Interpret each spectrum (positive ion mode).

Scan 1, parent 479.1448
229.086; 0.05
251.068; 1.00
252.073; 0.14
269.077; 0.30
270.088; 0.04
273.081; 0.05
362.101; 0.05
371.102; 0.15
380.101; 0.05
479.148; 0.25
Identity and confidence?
The ion is C28H24NaO6+. Confidence 0.99. Elutes at 6.2 min.
Annotated peaks: m/z 229.086 C14H13O3+; m/z 269.077 C14H14NaO4+; m/z 371.102 C25H16NaO2+; m/z 479.148 precursor

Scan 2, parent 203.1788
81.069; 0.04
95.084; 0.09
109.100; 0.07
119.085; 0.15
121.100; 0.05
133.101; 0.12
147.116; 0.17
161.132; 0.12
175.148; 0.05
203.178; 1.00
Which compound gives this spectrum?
The ion is C15H23+. Confidence 1.00. Elutes at 8.0 min.
Annotated peaks: m/z 81.069 C6H9+; m/z 95.084 C7H11+; m/z 109.100 C8H13+ loss of C7H10; m/z 119.085 C9H11+ loss of C6H12; m/z 121.100 C9H13+ loss of C6H10; m/z 133.101 C10H13+ loss of C5H10; m/z 147.116 C11H15+ loss of C4H8; m/z 161.132 C12H17+ loss of C3H6; m/z 175.148 C13H19+ loss of C2H4; m/z 203.178 precursor

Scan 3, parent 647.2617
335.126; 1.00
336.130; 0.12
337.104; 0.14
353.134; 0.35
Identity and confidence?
The ion is C38H40NaO8+. Class: Coumarins and derivatives. Confidence 0.97. Elutes at 7.1 min.

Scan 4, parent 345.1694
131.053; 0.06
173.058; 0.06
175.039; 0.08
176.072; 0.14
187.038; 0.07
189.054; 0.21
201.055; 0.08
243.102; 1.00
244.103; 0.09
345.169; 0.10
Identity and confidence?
C20H25O5+; most likely C20H24O5 as [M+H]+. No structure assigned. Confidence 0.95. Elutes at 7.2 min.
Annotated peaks: m/z 173.058 C11H9O2+; m/z 175.039 C10H7O3+; m/z 187.038 C11H7O3+; m/z 189.054 C11H9O3+; m/z 201.055 C12H9O3+; m/z 243.102 C15H15O3+; m/z 345.169 precursor
Candidates for C20H24O5 [M+H]+, with the chance of each: C=C(C)C(COC(=O)CC(C)C)c1c(OC)ccc2ccc(=O)oc12, p=0.07; COc1ccc2ccc(=O)oc2c1CC=C(C)COC(=O)CC(C)C, p=0.05; none of these, p=0.88

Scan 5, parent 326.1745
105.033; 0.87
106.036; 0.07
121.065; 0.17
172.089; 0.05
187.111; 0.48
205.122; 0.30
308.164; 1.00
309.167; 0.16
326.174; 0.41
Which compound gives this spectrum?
C20H24NO3+; most likely C20H23NO3 as [M+H]+. No structure assigned. Confidence 0.94. Elutes at 5.3 min.
Annotated peaks: m/z 105.033 C7H5O+; m/z 121.065 C8H9O+; m/z 187.111 C13H15O+; m/z 205.122 C13H17O2+; m/z 308.164 C20H22NO2+ loss of H2O; m/z 326.174 precursor

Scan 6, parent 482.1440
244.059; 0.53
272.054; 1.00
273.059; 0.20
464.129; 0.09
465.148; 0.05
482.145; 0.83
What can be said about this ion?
C25H24NO9+; most likely C25H23NO9 as [M+H]+. No structure assigned. Confidence 0.92. Elutes at 5.3 min.
Annotated peaks: m/z 244.059 C13H10NO4+; m/z 272.054 C14H10NO5+; m/z 464.129 C25H22NO8+ loss of H2O; m/z 482.145 precursor

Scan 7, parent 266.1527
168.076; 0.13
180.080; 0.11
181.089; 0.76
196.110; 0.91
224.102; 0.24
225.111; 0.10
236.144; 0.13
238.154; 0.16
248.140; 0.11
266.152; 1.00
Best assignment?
The ion is C18H20NO+. Confidence 1.00. Elutes at 5.8 min.
Annotated peaks: m/z 180.080 C13H10N+ loss of C5H10O; m/z 196.110 C14H14N+ loss of C4H6O; m/z 236.144 C17H18N+ loss of CH2O; m/z 266.152 precursor

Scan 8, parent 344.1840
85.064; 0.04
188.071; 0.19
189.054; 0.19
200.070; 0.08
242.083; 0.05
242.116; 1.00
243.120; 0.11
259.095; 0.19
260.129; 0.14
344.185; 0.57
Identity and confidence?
The ion is C20H26NO4+. Class: Quinolines and derivatives. Confidence 1.00. Elutes at 5.5 min.
Annotated peaks: m/z 85.064 C5H9O+; m/z 188.071 C11H10NO2+; m/z 189.054 C11H9O3+; m/z 200.070 C12H10NO2+; m/z 242.116 C15H16NO2+; m/z 259.095 C15H15O4+ loss of C5H11N; m/z 260.129 C15H18NO3+ loss of C5H8O; m/z 344.185 precursor

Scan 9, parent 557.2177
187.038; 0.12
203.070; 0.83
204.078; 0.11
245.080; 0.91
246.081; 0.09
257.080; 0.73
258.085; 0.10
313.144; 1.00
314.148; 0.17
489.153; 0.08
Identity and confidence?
C33H33O8+; most likely C33H32O8 as [M+H]+. No structure assigned. Class: Coumarins and derivatives. Confidence 0.96. Elutes at 8.1 min.
Annotated peaks: m/z 187.038 C11H7O3+; m/z 203.070 C12H11O3+; m/z 245.080 C14H13O4+; m/z 257.080 C15H13O4+; m/z 313.144 C19H21O4+; m/z 489.153 C28H25O8+ loss of C5H8
Candidates for C33H32O8 [M+H]+, with the chance of each: C=CC(C)(C)c1c2c(c(OC3c4c(ccc5ccc(=O)oc45)OC(C)(C)C3O)c3ccc(=O)oc13)C=CC(C)(C)O2, p=0.18; none of these, p=0.82

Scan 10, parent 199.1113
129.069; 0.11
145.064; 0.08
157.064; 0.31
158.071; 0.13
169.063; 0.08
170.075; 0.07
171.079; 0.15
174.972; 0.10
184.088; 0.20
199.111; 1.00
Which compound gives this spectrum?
The ion is C14H15O+. Confidence 1.00. Elutes at 4.6 min.
Annotated peaks: m/z 129.069 C10H9+ loss of C4H6O; m/z 145.064 C10H9O+ loss of C4H6; m/z 157.064 C11H9O+ loss of C3H6; m/z 169.063 C12H9O+ loss of C2H6; m/z 171.079 C12H11O+ loss of C2H4; m/z 199.111 precursor

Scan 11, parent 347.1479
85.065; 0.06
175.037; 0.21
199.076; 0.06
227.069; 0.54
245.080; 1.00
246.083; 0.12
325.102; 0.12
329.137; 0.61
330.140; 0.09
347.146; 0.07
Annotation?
C19H23O6+; most likely C19H22O6 as [M+H]+. No structure assigned. Class: Coumarins and derivatives. Confidence 1.00. Elutes at 5.9 min.
Annotated peaks: m/z 85.065 C5H9O+; m/z 199.076 C13H11O2+; m/z 227.069 C14H11O3+; m/z 245.080 C14H13O4+; m/z 329.137 C19H21O5+ loss of H2O; m/z 347.146 precursor
Candidates for C19H22O6 [M+H]+, with the chance of each: CC(C)CC(=O)OC1C(O)c2c(ccc3ccc(=O)oc23)OC1(C)C, p=0.47; CCC(C)C(=O)OC1C(O)c2c(ccc3ccc(=O)oc23)OC1(C)C, p=0.08; CC(C)CC(=O)OC1c2c(ccc3ccc(=O)oc23)OC(C)(C)C1O, p=0.03; none of these, p=0.42

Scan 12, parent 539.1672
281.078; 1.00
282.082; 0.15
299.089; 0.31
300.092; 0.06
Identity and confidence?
The ion is C30H28NaO8+. Confidence 0.99. Elutes at 5.7 min.

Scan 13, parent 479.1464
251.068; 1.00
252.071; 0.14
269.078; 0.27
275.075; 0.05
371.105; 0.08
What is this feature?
The ion is C28H24NaO6+. Class: Coumarins and derivatives. Confidence 0.99. Elutes at 5.4 min.
Annotated peaks: m/z 251.068 C14H12NaO3+; m/z 269.078 C14H14NaO4+

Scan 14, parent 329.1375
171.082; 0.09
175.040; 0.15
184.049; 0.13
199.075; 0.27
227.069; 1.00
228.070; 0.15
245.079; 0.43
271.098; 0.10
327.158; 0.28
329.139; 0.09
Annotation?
The ion is C19H21O5+. Class: Coumarins and derivatives. Confidence 1.00. Elutes at 6.5 min.
Annotated peaks: m/z 171.082 C12H11O+; m/z 175.040 C10H7O3+; m/z 199.075 C13H11O2+; m/z 227.069 C14H11O3+; m/z 245.079 C14H13O4+ loss of C5H8O; m/z 271.098 C16H15O4+ loss of C3H6O; m/z 329.139 precursor
Candidates for C19H22O6 [M+H-H2O]+, with the chance of each: CC(C)CC(=O)OC1C(O)c2c(ccc3ccc(=O)oc23)OC1(C)C, p=0.08; CC(C)CC(=O)OC1c2c(ccc3ccc(=O)oc23)OC(C)(C)C1O, p=0.05; none of these, p=0.87

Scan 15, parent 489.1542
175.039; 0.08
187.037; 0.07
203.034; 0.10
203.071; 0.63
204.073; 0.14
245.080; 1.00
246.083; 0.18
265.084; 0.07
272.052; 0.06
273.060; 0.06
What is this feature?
The ion is C28H25O8+. Class: Coumarins and derivatives. Confidence 0.97. Elutes at 6.4 min.
Annotated peaks: m/z 175.039 C10H7O3+; m/z 203.034 C11H7O4+; m/z 203.071 C12H11O3+; m/z 245.080 C14H13O4+; m/z 265.084 C17H13O3+; m/z 273.060 C11H13O8+

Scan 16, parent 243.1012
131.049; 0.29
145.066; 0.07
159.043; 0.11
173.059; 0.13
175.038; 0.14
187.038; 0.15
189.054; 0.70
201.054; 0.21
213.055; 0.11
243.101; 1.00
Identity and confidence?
The ion is C15H15O3+. Confidence 1.00. Elutes at 5.4 min.
Annotated peaks: m/z 131.049 C9H7O+; m/z 159.043 C10H7O2+ loss of C5H8O; m/z 173.059 C11H9O2+ loss of C4H6O; m/z 175.038 C10H7O3+ loss of C5H8; m/z 187.038 C11H7O3+ loss of C4H8; m/z 189.054 C11H9O3+ loss of C4H6; m/z 201.054 C12H9O3+ loss of C3H6; m/z 213.055 C13H9O3+ loss of C2H6; m/z 243.101 precursor

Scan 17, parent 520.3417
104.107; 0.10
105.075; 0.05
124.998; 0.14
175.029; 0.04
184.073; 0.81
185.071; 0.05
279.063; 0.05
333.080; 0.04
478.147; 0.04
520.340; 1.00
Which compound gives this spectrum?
lysophosphatidylcholine; LPC 18:2; C26H50NO7P; [M+H]+. Elutes at 7.0 min.
Annotated peaks: m/z 104.107 C5H14NO+; m/z 124.998 C2H6O4P+; m/z 184.073 C5H15NO4P+; m/z 520.340 precursor

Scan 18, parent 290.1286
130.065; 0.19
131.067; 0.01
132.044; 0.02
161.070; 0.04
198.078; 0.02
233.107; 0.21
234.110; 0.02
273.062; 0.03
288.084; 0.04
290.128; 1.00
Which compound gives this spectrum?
C18H16N3O+; most likely C18H15N3O as [M+H]+. No structure assigned. Confidence 0.90. Elutes at 3.8 min.
Annotated peaks: m/z 130.065 C9H8N+; m/z 132.044 C8H6NO+; m/z 161.070 C9H9N2O+; m/z 233.107 C16H13N2+ loss of C2H3NO; m/z 290.128 precursor

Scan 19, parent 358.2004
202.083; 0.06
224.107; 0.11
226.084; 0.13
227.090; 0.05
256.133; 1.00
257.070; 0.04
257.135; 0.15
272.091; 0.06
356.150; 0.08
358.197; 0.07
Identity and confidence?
The ion is C21H28NO4+. Confidence 0.99. Elutes at 7.5 min.
Annotated peaks: m/z 224.107 C15H14NO+; m/z 226.084 C14H12NO2+; m/z 256.133 C16H18NO2+; m/z 272.091 C15H14NO4+ loss of C6H14

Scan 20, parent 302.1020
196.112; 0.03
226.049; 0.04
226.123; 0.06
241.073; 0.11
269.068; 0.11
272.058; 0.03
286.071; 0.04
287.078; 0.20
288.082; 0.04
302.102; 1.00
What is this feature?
C16H16NO5+; most likely C16H15NO5 as [M+H]+. No structure assigned. Class: Quinolines and derivatives. Confidence 0.94. Elutes at 4.4 min.
Annotated peaks: m/z 196.112 C14H14N+; m/z 226.049 C13H8NO3+ loss of C3H8O2; m/z 286.071 C15H12NO5+ loss of CH4; m/z 302.102 precursor
Candidates for C16H15NO5 [M+H]+, with the chance of each: Citpressine I, COc1cc(O)c2c(=O)c3ccc(O)c(OC)c3n(C)c2c1, p=0.15; grandisine I, COc1cc(O)c2c(=O)c3ccc(OC)c(O)c3n(C)c2c1, p=0.05; none of these, p=0.80

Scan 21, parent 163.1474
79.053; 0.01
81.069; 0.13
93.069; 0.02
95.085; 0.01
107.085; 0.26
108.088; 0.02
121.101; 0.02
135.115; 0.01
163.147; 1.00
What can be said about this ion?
The ion is C12H19+. Confidence 1.00. Elutes at 8.0 min.
Annotated peaks: m/z 79.053 C6H7+ loss of C6H12; m/z 81.069 C6H9+ loss of C6H10; m/z 93.069 C7H9+ loss of C5H10; m/z 95.085 C7H11+ loss of C5H8; m/z 107.085 C8H11+ loss of C4H8; m/z 121.101 C9H13+ loss of C3H6; m/z 135.115 C10H15+ loss of C2H4; m/z 163.147 precursor

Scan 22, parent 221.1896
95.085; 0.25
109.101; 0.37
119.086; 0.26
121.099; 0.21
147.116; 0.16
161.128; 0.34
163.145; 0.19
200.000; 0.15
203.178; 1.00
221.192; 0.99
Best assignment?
The ion is C15H25O+. Confidence 1.00. Elutes at 7.4 min.
Annotated peaks: m/z 95.085 C7H11+; m/z 109.101 C8H13+; m/z 119.086 C9H11+; m/z 147.116 C11H15+ loss of C4H10O; m/z 203.178 C15H23+ loss of H2O; m/z 221.192 precursor

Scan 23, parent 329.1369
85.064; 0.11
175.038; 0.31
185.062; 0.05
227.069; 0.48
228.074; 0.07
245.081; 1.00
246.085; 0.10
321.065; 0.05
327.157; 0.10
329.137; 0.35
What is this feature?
The ion is C19H21O5+. Class: Coumarins and derivatives. Confidence 1.00. Elutes at 5.9 min.
Annotated peaks: m/z 85.064 C5H9O+; m/z 175.038 C10H7O3+; m/z 227.069 C14H11O3+; m/z 245.081 C14H13O4+ loss of C5H8O; m/z 329.137 precursor
Candidates for C19H22O6 [M+H-H2O]+, with the chance of each: CC(C)CC(=O)OC1C(O)c2c(ccc3ccc(=O)oc23)OC1(C)C, p=0.13; none of these, p=0.87

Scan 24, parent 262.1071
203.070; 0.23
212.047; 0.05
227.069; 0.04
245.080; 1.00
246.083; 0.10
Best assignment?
The ion is C14H16NO4+. Confidence 1.00. Elutes at 3.8 min.
Annotated peaks: m/z 203.070 C12H11O3+ loss of C2H5NO; m/z 227.069 C14H11O3+ loss of H2O + NH3; m/z 245.080 C14H13O4+ loss of NH3

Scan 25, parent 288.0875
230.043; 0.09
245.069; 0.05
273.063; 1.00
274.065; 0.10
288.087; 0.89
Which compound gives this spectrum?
C15H14NO5+; most likely C15H13NO5 as [M+H]+. No structure assigned. Confidence 1.00. Elutes at 4.1 min.
Annotated peaks: m/z 230.043 C12H8NO4+ loss of C3H6O; m/z 288.087 precursor

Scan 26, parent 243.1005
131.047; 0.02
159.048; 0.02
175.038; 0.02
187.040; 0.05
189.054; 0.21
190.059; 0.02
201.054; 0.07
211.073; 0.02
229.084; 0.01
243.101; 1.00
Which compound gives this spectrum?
The ion is C15H15O3+. Class: Coumarins and derivatives. Confidence 1.00. Elutes at 7.5 min.
Annotated peaks: m/z 175.038 C10H7O3+ loss of C5H8; m/z 187.040 C11H7O3+ loss of C4H8; m/z 189.054 C11H9O3+ loss of C4H6; m/z 201.054 C12H9O3+ loss of C3H6; m/z 211.073 C14H11O2+ loss of CH4O; m/z 229.084 C14H13O3+ loss of CH2; m/z 243.101 precursor

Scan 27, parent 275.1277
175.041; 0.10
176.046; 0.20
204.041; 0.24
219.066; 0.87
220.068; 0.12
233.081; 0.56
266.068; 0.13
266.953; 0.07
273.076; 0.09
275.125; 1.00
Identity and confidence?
C16H19O4+; most likely C16H18O4 as [M+H]+. No structure assigned. Confidence 0.98. Elutes at 6.2 min.
Annotated peaks: m/z 219.066 C12H11O4+ loss of C4H8; m/z 233.081 C13H13O4+ loss of C3H6; m/z 275.125 precursor
Candidates for C16H18O4 [M+H]+, with the chance of each: C=CC(C)(C)c1cc2ccc(OC)c(OC)c2oc1=O, p=0.20; Rutacultin, C=CC(C)(C)c1cc2cc(OC)c(OC)cc2oc1=O, p=0.04; none of these, p=0.76

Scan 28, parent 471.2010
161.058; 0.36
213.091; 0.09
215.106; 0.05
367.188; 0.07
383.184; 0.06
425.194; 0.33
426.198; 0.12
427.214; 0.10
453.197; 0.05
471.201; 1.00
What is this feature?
Limonin, CC1(C)OC2CC(=O)OCC23C1CC(=O)C1(C)C3CCC2(C)C(c3ccoc3)OC(=O)C3OC321 or a close isomer (C26H30O8, [M+H]+). Confidence 0.92. Elutes at 4.8 min.
Annotated peaks: m/z 161.058 C10H9O2+; m/z 213.091 C14H13O2+; m/z 215.106 C14H15O2+; m/z 367.188 C23H27O4+; m/z 383.184 C23H27O5+ loss of C3H4O3; m/z 425.194 C25H29O6+ loss of CH2O2; m/z 427.214 C25H31O6+ loss of CO2; m/z 471.201 precursor
Candidates for C26H30O8 [M+H]+, with the chance of each: Limonin, CC1(C)OC2CC(=O)OCC23C1CC(=O)C1(C)C3CCC2(C)C(c3ccoc3)OC(=O)C3OC321, p=0.47; none of these, p=0.53

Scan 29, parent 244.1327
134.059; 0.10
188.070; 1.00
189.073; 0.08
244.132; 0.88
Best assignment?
C15H18NO2+; most likely C15H17NO2 as [M+H]+. No structure assigned. Class: Quinolines and derivatives. Confidence 0.99. Elutes at 4.8 min.
Annotated peaks: m/z 134.059 C8H8NO+; m/z 188.070 C11H10NO2+ loss of C4H8; m/z 244.132 precursor
Candidates for C15H17NO2 [M+H]+, with the chance of each: Cn1c(=O)c2c(c3ccccc31)OC(C)(C)CC2, p=0.20; none of these, p=0.80

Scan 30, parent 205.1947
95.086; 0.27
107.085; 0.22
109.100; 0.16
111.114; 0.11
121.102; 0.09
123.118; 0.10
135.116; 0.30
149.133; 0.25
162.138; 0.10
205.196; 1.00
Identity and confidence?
The ion is C15H25+. Confidence 1.00. Elutes at 7.1 min.
Annotated peaks: m/z 95.086 C7H11+; m/z 107.085 C8H11+ loss of C7H14; m/z 109.100 C8H13+ loss of C7H12; m/z 121.102 C9H13+ loss of C6H12; m/z 123.118 C9H15+ loss of C6H10; m/z 135.116 C10H15+ loss of C5H10; m/z 149.133 C11H17+ loss of C4H8; m/z 205.196 precursor
Candidates for C15H24 [M+H]+, with the chance of each: Caryophyllene, C=C1CCC=C(C)CCC2C1CC2(C)C, p=0.07; alpha-Farnesene, C=CC(C)=CCC=C(C)CCC=C(C)C, p=0.04; Valencene, C=C(C)C1CCC2=CCCC(C)C2(C)C1, p=0.03; none of these, p=0.86

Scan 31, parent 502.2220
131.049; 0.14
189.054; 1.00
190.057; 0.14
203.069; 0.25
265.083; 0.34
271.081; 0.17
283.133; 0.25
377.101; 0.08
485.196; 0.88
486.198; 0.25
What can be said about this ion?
C30H32NO6+; most likely C30H28O6 as [M+NH4]+. No structure assigned. Class: Coumarins and derivatives. Confidence 0.99. Elutes at 7.8 min.
Annotated peaks: m/z 131.049 C9H7O+; m/z 189.054 C11H9O3+; m/z 203.069 C12H11O3+; m/z 265.083 C17H13O3+; m/z 283.133 C18H19O3+; m/z 377.101 C22H17O6+; m/z 485.196 C30H29O6+ loss of NH3

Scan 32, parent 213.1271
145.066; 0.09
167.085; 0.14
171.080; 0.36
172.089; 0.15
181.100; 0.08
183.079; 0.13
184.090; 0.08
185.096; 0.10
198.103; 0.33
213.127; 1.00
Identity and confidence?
The ion is C15H17O+. Confidence 1.00. Elutes at 6.0 min.
Annotated peaks: m/z 145.066 C10H9O+ loss of C5H8; m/z 167.085 C13H11+ loss of C2H6O; m/z 171.080 C12H11O+ loss of C3H6; m/z 181.100 C14H13+ loss of CH4O; m/z 183.079 C13H11O+ loss of C2H6; m/z 185.096 C13H13O+ loss of C2H4; m/z 213.127 precursor

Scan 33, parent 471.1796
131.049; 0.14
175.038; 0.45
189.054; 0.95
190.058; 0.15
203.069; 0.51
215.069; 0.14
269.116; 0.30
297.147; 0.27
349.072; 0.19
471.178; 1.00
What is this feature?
C29H27O6+; most likely C29H26O6 as [M+H]+. No structure assigned. Class: Coumarins and derivatives. Confidence 0.92. Elutes at 6.7 min.
Annotated peaks: m/z 131.049 C9H7O+; m/z 175.038 C10H7O3+; m/z 189.054 C11H9O3+; m/z 203.069 C12H11O3+; m/z 215.069 C13H11O3+; m/z 269.116 C17H17O3+; m/z 297.147 C19H21O3+; m/z 349.072 C20H13O6+; m/z 471.178 precursor

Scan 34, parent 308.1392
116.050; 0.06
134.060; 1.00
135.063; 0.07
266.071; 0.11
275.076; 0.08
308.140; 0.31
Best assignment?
C18H18N3O2+; most likely C18H17N3O2 as [M+H]+. No structure assigned. Confidence 0.98. Elutes at 4.7 min.
Annotated peaks: m/z 116.050 C8H6N+; m/z 134.060 C8H8NO+; m/z 308.140 precursor
Candidates for C18H17N3O2 [M+H]+, with the chance of each: Anitrazafen, COc1ccc(-c2nnc(C)nc2-c2ccc(OC)cc2)cc1, p=0.38; CNc1ccccc1C(=O)NCC(=O)c1c[nH]c2ccccc12 (in silico), p=0.07; none of these, p=0.55

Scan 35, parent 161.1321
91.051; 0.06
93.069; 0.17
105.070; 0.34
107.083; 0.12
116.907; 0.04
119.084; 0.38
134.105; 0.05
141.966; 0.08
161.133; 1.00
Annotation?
The ion is C12H17+. Confidence 1.00. Elutes at 6.5 min.
Annotated peaks: m/z 93.069 C7H9+ loss of C5H8; m/z 105.070 C8H9+ loss of C4H8; m/z 119.084 C9H11+ loss of C3H6; m/z 161.133 precursor

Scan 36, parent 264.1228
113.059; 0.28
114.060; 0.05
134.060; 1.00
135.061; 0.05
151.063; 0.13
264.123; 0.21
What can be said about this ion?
C14H18NO4+; most likely C14H17NO4 as [M+H]+. No structure assigned. Class: Benzene and substituted derivatives. Confidence 0.98. Elutes at 6.7 min.
Annotated peaks: m/z 113.059 C6H9O2+; m/z 134.060 C8H8NO+; m/z 264.123 precursor

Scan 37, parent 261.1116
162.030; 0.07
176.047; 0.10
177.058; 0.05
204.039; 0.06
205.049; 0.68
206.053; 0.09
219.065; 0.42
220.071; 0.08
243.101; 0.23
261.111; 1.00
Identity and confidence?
C15H17O4+; most likely C15H16O4 as [M+H]+. No structure assigned. Confidence 0.99. Elutes at 5.4 min.
Annotated peaks: m/z 205.049 C11H9O4+ loss of C4H8; m/z 219.065 C12H11O4+ loss of C3H6; m/z 243.101 C15H15O3+ loss of H2O; m/z 261.111 precursor
Candidates for C15H16O4 [M+H]+, with the chance of each: 8-hydroxy-7-methoxy-3-(2-methylbut-3-en-2-yl)chromen-2-one, C=CC(C)(C)c1cc2ccc(OC)c(O)c2oc1=O, p=0.06; 3-(1,1-Dimethylallyl)scopoletin, C=CC(C)(C)c1cc2cc(OC)c(O)cc2oc1=O, p=0.06; none of these, p=0.88

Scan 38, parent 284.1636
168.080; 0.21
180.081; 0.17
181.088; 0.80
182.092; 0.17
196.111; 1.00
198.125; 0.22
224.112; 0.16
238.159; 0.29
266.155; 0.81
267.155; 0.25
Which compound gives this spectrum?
C18H22NO2+; most likely C18H21NO2 as [M+H]+. No structure assigned. Confidence 0.88. Elutes at 5.9 min.
Annotated peaks: m/z 168.080 C12H10N+; m/z 180.081 C13H10N+; m/z 196.111 C14H14N+ loss of C4H8O2; m/z 238.159 C17H20N+ loss of CH2O2; m/z 266.155 C18H20NO+ loss of H2O

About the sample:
Species: Citrus sinensis
Mass spectrometer: maXis 4G
Preparation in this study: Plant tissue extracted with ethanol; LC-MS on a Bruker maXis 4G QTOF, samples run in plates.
Sample: health: Sick; material: Roots; strain: Ruby Red; hlb disease rating: 4.5; genotype: rootstock: 897 (Cleo x Flying Dragon Trifoliate)
Title: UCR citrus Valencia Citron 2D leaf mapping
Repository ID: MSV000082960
